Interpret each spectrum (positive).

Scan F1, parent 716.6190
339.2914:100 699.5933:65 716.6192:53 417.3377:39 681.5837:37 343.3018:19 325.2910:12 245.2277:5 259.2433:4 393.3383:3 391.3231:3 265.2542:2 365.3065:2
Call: diacylglycerol; DG 18:1_24:4; C45H78O5; [M+NH4]+. It comes off at 513 s.
Peak assignments: 716.6192 C45H82NO5+ (precursor) | 699.5933 C45H79O5+ | 681.5837 C45H77O4+ | 417.3377 C27H45O3+ | 343.3018 C24H39O+ | 339.2914 C21H39O3+ | 325.2910 C24H37+ | 245.2277 C18H29+

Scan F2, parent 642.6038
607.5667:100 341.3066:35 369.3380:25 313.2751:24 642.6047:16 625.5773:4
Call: Lipid: DG 36:0 (C39H76O5, [M+NH4]+). It comes off at 535 s.
Peak assignments: 642.6047 C39H80NO5+ (precursor) | 625.5773 C39H77O5+ | 607.5667 C39H75O4+ | 369.3380 C23H45O3+ | 341.3066 C21H41O3+ | 313.2751 C19H37O3+

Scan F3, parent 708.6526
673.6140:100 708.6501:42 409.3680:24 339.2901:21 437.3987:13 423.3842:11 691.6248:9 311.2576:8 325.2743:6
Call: Lipid: DG 41:2 (C44H82O5, [M+NH4]+). It comes off at 553 s.
Peak assignments: 708.6501 C44H86NO5+ (precursor) | 691.6248 C44H83O5+ | 673.6140 C44H81O4+ | 437.3987 C28H53O3+ | 423.3842 C27H51O3+ | 409.3680 C26H49O3+ | 339.2901 C21H39O3+ | 325.2743 C20H37O3+ | 311.2576 C19H35O3+

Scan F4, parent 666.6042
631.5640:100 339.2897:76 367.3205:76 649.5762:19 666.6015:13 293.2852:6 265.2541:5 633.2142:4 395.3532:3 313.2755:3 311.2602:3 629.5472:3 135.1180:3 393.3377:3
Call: Head-group and chain ions give diacylglycerol: DG 18:1_20:1, C41H76O5, [M+NH4]+. It comes off at 512 s.
Peak assignments: 666.6015 C41H80NO5+ (precursor) | 649.5762 C41H77O5+ | 631.5640 C41H75O4+ | 367.3205 C23H43O3+ | 339.2897 C21H39O3+ | 293.2852 C20H37O+ | 265.2541 C18H33O+

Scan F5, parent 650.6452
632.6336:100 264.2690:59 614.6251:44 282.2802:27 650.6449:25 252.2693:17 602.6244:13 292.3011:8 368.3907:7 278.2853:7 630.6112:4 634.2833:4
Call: [M+H]+ of Cer 18:1;O2/24:0, C42H83NO3 (rule-based lipid annotation). It comes off at 535 s.
Peak assignments: 650.6449 C42H84NO3+ (precursor) | 632.6336 C42H82NO2+ | 614.6251 C42H80NO+ | 602.6244 C41H80NO+ | 368.3907 C24H50NO+ | 292.3011 C20H38N+ | 282.2802 C18H36NO+ | 278.2853 C19H36N+ | 264.2690 C18H34N+ | 252.2693 C17H34N+

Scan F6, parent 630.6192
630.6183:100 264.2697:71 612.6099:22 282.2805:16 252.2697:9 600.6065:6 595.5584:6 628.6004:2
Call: Composition C42H80NO2+; not identified further. Likely class: Sphingolipids. It comes off at 511 s.
Peak assignments: 630.6183 C42H80NO2+ (precursor) | 612.6099 C42H78NO+ | 600.6065 C41H78NO+ | 282.2805 C18H36NO+ | 264.2697 C18H34N+ | 252.2697 C17H34N+

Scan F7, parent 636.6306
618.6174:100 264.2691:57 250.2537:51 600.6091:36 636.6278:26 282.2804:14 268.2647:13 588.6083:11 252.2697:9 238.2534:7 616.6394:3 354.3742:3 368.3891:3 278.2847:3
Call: ceramide; Cer 41:1;O2; C41H81NO3; [M+H]+. It comes off at 526 s.
Peak assignments: 636.6278 C41H82NO3+ (precursor) | 618.6174 C41H80NO2+ | 600.6091 C41H78NO+ | 588.6083 C40H78NO+ | 282.2804 C18H36NO+ | 268.2647 C17H34NO+ | 264.2691 C18H34N+ | 252.2697 C17H34N+ | 250.2537 C17H32N+ | 238.2534 C16H32N+

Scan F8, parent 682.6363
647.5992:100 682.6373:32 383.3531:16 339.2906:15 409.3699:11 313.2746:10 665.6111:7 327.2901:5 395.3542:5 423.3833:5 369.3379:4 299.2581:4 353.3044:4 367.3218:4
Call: Ion formula probably C42H84NO5+. It comes off at 547 s.
Peak assignments: 682.6373 C42H84NO5+ (precursor) | 665.6111 C42H81O5+ | 647.5992 C42H79O4+ | 423.3833 C27H51O3+ | 409.3699 C26H49O3+ | 395.3542 C25H47O3+ | 383.3531 C24H47O3+ | 369.3379 C23H45O3+ | 339.2906 C21H39O3+ | 327.2901 C20H39O3+ | 313.2746 C19H37O3+ | 299.2581 C18H35O3+

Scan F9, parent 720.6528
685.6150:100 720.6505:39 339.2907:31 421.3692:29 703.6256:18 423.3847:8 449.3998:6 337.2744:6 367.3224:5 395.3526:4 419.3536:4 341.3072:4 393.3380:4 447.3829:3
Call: DG 18:1_24:2, C45H82O5, [M+NH4]+; diacylglycerol by its class-specific fragments. It comes off at 545 s.
Peak assignments: 720.6505 C45H86NO5+ (precursor) | 703.6256 C45H83O5+ | 685.6150 C45H81O4+ | 449.3998 C29H53O3+ | 423.3847 C27H51O3+ | 421.3692 C27H49O3+ | 419.3536 C27H47O3+ | 395.3526 C25H47O3+ | 367.3224 C23H43O3+ | 341.3072 C21H41O3+ | 339.2907 C21H39O3+ | 337.2744 C21H37O3+

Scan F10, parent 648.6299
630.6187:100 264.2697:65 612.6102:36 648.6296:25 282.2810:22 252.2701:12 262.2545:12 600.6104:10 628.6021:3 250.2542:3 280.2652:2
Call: ceramide; Cer 18:1;O2/24:1; C42H81NO3; [M+H]+. It comes off at 514 s.
Peak assignments: 648.6296 C42H82NO3+ (precursor) | 630.6187 C42H80NO2+ | 612.6102 C42H78NO+ | 600.6104 C41H78NO+ | 282.2810 C18H36NO+ | 264.2697 C18H34N+ | 262.2545 C18H32N+ | 252.2701 C17H34N+

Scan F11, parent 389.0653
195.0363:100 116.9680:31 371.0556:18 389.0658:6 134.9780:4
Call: Unknown. It comes off at 537 s.

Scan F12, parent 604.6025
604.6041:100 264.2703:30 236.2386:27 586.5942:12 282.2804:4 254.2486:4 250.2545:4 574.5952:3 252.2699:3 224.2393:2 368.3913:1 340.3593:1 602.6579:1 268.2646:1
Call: Composition C40H78NO2+; not identified further. Likely class: Sphingolipids. It comes off at 514 s.
Peak assignments: 604.6041 C40H78NO2+ (precursor) | 586.5942 C40H76NO+ | 574.5952 C39H76NO+ | 368.3913 C24H50NO+ | 282.2804 C18H36NO+ | 264.2703 C18H34N+ | 254.2486 C16H32NO+ | 252.2699 C17H34N+ | 250.2545 C17H32N+ | 236.2386 C16H30N+ | 224.2393 C15H30N+

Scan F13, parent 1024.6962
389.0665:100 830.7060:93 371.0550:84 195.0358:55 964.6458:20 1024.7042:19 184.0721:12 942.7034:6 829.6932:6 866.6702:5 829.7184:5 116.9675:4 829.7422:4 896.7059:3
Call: Unassigned. It comes off at 528 s.

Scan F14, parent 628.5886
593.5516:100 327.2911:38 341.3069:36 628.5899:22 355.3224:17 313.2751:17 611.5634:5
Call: [M+NH4]+ of DG 35:0, C38H74O5 (rule-based lipid annotation). It comes off at 516 s.
Peak assignments: 628.5899 C38H78NO5+ (precursor) | 611.5634 C38H75O5+ | 593.5516 C38H73O4+ | 355.3224 C22H43O3+ | 341.3069 C21H41O3+ | 327.2911 C20H39O3+ | 313.2751 C19H37O3+

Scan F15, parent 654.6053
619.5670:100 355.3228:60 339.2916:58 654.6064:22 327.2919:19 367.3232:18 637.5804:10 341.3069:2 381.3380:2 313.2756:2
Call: [M+NH4]+ of DG 18:1_19:0, C40H76O5 (rule-based lipid annotation). Chain lengths come from the fragments; sn-positions and double-bond positions are open. It comes off at 518 s.
Peak assignments: 654.6064 C40H80NO5+ (precursor) | 637.5804 C40H77O5+ | 619.5670 C40H75O4+ | 367.3232 C23H43O3+ | 355.3228 C22H43O3+ | 339.2916 C21H39O3+ | 327.2919 C20H39O3+

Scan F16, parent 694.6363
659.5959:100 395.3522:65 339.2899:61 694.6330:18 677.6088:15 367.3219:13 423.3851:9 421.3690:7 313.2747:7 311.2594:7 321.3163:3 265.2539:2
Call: Level 3: DG 18:1_22:1 | C43H80O5 | [M+NH4]+. It comes off at 538 s.
Peak assignments: 694.6330 C43H84NO5+ (precursor) | 677.6088 C43H81O5+ | 659.5959 C43H79O4+ | 423.3851 C27H51O3+ | 421.3690 C27H49O3+ | 395.3522 C25H47O3+ | 367.3219 C23H43O3+ | 339.2899 C21H39O3+ | 313.2747 C19H37O3+ | 311.2594 C19H35O3+

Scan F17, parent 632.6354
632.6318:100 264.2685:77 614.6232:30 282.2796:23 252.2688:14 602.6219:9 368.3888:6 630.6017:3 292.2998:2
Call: Composition C42H82NO2+; not identified further. It comes off at 537 s.
Peak assignments: 632.6318 C42H82NO2+ (precursor) | 614.6232 C42H80NO+ | 602.6219 C41H80NO+ | 368.3888 C24H50NO+ | 282.2796 C18H36NO+ | 264.2685 C18H34N+ | 252.2688 C17H34N+

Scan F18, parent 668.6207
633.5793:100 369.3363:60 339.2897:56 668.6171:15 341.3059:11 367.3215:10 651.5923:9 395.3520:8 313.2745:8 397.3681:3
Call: [M+NH4]+ of DG 18:1_20:0, C41H78O5 (rule-based lipid annotation). It comes off at 538 s.
Peak assignments: 668.6171 C41H82NO5+ (precursor) | 651.5923 C41H79O5+ | 633.5793 C41H77O4+ | 395.3520 C25H47O3+ | 369.3363 C23H45O3+ | 367.3215 C23H43O3+ | 341.3059 C21H41O3+ | 339.2897 C21H39O3+ | 313.2745 C19H37O3+

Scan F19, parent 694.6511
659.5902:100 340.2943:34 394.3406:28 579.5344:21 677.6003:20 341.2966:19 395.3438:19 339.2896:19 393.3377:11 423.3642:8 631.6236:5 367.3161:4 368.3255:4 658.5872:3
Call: Not annotated. It comes off at 516 s.

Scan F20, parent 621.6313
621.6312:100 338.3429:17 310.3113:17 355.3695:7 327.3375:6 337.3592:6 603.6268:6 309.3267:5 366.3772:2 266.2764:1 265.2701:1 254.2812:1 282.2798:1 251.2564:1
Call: C40H81N2O2+; most likely C40H80N2O2 as [M+H]+. No structure assigned. It comes off at 526 s.
Peak assignments: 621.6312 C40H81N2O2+ (precursor) | 355.3695 C22H47N2O+ | 338.3429 C22H44NO+ | 337.3592 C22H45N2+ | 327.3375 C20H43N2O+ | 310.3113 C20H40NO+ | 309.3267 C20H41N2+ | 282.2798 C18H36NO+
Candidates for C40H80N2O2 [M+H]+, with the chance of each: CCCCCCCCCCCCCCCCCCCC(=O)NCCNC(=O)CCCCCCCCCCCCCCCCC (in silico), p=21% | none of these, p=79%

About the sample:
Organism or sample type: Homo sapiens
Sample metadata: strain: HepG2; material: cultured liver cells; method: positive mode QTOF
Dataset: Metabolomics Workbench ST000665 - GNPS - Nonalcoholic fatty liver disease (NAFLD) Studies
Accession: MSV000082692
